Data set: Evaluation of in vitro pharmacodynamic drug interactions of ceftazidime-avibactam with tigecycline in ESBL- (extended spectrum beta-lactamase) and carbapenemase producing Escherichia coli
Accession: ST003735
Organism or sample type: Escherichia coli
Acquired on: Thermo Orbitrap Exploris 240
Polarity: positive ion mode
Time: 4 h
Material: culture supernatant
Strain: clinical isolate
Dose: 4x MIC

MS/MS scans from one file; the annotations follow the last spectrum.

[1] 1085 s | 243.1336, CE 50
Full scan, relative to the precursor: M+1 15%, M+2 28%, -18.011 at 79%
s 25-100%: 84.081 [C5H10N+]; 86.096 [C5H12N+]; 98.060 [C5H8NO+]; 98.097 [C6H12N+]. m 5-25%: 70.065 [C4H8N+]; 84.044 [C4H6NO+]; 214.197.
[2] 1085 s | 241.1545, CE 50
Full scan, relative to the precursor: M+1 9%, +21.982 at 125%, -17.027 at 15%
s 25-100%: 55.055 [C4H7+]; 70.065 [C4H8N+]; 72.081 [C4H10N+]; 82.065 [C5H8N+]; 128.138; 195.149 [C11H19N2O+ (loss of CH2O2)].
[3] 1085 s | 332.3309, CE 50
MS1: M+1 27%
s 25-100%: 58.065 [C3H8N+]; 91.054 [C7H7+]; 332.331 [precursor]. m 5-25%: 240.269 [C16H34N+ (loss of C7H8)].
[4] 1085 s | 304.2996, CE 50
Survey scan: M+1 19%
s 25-100%: 58.065 [C3H8N+]; 91.054 [C7H7+]; 304.300 [precursor]. m 5-25%: 212.237 [C14H30N+ (loss of C7H8)].
[5] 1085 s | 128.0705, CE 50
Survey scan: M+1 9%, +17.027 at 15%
s 25-100%: 55.054 [C4H7+ (loss of C2H3NO2)]; 82.065 [C5H8N+ (loss of CH2O2)]; 100.076 [C5H10NO+ (loss of CO)]; 128.071 [precursor]. m 5-25%: 53.968; 70.065 [C4H8N+ (loss of C2H2O2)].
[6] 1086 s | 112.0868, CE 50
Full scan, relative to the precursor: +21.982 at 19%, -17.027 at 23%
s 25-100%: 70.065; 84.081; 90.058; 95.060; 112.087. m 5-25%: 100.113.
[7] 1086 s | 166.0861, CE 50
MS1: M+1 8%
s 25-100%: 120.081 [C8H10N+ (loss of CH2O2)]. m 5-25%: 103.054 [C8H7+ (loss of CH5NO2)].
[8] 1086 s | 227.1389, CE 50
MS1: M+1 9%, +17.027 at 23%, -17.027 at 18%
s 25-100%: 58.065 [C3H8N+]; 68.049 [C4H6N+]; 70.065 [C4H8N+]; 82.065 [C5H8N+]; 181.133 [C10H17N2O+ (loss of CH2O2)]; 227.137 [precursor].

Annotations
1 (243.1336): Composition C11H19N2O4+; not identified further.
2 (241.1545): Composition C12H21N2O3+; not identified further. Class: Carboxylic acids and derivatives.
3 (332.3309): Benzyl-dimethyl-tetradecylammonium, CCCCCCCCCCCCCC[N+](C)(C)Cc1ccccc1 or a close isomer (C23H42N, [M]+). Class: Benzene and substituted derivatives.
Candidates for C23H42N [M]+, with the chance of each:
- Benzyl-dimethyl-tetradecylammonium, CCCCCCCCCCCCCC[N+](C)(C)Cc1ccccc1, p=96%
- something else, p=4%
4 (304.2996): Benzododecinium, CCCCCCCCCCCC[N+](C)(C)Cc1ccccc1 or a close isomer (C21H38N, [M]+). Class: Benzene and substituted derivatives.
Candidates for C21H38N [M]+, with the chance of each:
- Benzododecinium, CCCCCCCCCCCC[N+](C)(C)Cc1ccccc1, p=97%
- something else, p=3%
5 (128.0705): C6H10NO2+; most likely C6H9NO2 as [M+H]+. No structure assigned. Class: Carboxylic acids and derivatives.
6 (112.0868): Unassigned.
7 (166.0861): Neutral formula C9H11NO2 ([M+H]+); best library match Phenylalanine, SMILES NC(Cc1ccccc1)C(=O)O.
8 (227.1389): C11H19N2O3+; most likely C11H18N2O3 as [M+H]+. No structure assigned.
